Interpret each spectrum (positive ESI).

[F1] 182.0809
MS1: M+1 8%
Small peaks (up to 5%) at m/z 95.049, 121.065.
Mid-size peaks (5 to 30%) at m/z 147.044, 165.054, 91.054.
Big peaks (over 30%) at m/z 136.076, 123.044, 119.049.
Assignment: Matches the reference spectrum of Tyrosine. Formula C9H11NO3, ion [M+H]+, structure NC(Cc1ccc(O)cc1)C(=O)O. Retention 485 s. Collision energy 40.
Fragment ions: 165.054: C9H9O3+ loss of NH3; 147.044: C9H7O2+ loss of H2O + NH3; 136.076: C8H10NO+ loss of CH2O2; 123.044: C7H7O2+ loss of C2H5NO; 119.049: C8H7O+ loss of CH5NO2; 95.049: C6H7O+ loss of C3H5NO2; 91.054: C7H7+ loss of C2H5NO3

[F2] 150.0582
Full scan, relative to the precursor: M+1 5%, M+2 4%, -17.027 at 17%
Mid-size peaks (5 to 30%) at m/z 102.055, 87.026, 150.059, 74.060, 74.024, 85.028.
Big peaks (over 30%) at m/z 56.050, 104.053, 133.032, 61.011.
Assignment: Methionine, C5H11NO2S, [M+H]+, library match (level 2). SMILES CSCCC(N)C(=O)O. Retention 491 s. Collision energy 40.
Fragment ions: 150.059: C5H12NO2S+ precursor; 133.032: C5H9O2S+ loss of NH3; 104.053: C4H10NS+ loss of CH2O2; 102.055: C4H8NO2+ loss of CH4S; 87.026: C4H7S+ loss of CH5NO2; 85.028: C4H5O2+ loss of CH7NS; 74.060: C3H8NO+ loss of C2H4OS; 74.024: C2H4NO2+ loss of C3H8S; 61.011: C2H5S+ loss of C3H7NO2; 56.050: C3H6N+ loss of C2H6O2S

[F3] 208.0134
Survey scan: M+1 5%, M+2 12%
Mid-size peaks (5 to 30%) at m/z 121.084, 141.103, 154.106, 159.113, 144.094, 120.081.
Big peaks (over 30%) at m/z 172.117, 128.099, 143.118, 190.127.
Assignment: Unassigned. Retention 492 s. Collision energy 40.

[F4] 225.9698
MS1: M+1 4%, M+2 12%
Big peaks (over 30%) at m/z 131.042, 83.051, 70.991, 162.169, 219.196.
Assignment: No annotation. Retention 492 s. Collision energy 40.

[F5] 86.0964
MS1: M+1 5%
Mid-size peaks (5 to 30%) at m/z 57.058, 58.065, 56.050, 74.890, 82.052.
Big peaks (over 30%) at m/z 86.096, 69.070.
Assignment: Ion C5H12N+, likely [M+H]+ of C5H11N; structure open. Estimated probability 0.81. Retention 494 s. Collision energy 40.
Fragment ions: 86.096: C5H12N+ precursor; 69.070: C5H9+ loss of NH3; 58.065: C3H8N+ loss of C2H4; 56.050: C3H6N+ loss of C2H6

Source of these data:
Sample origin: Mus musculus
Instrument: Thermo Q Exactive Orbitrap
Sample: material: embryonic stem cell derived eye organoids; genotype: wild type; treatment: none (no isotopic labeling); extract: 80% methanol; strain: Rx-GFP knock-in EB5 embryonic stem cell line; chromatography: HILIC; XBridge BEH Amide (100 x 3.0mm, 3.5um)
Study: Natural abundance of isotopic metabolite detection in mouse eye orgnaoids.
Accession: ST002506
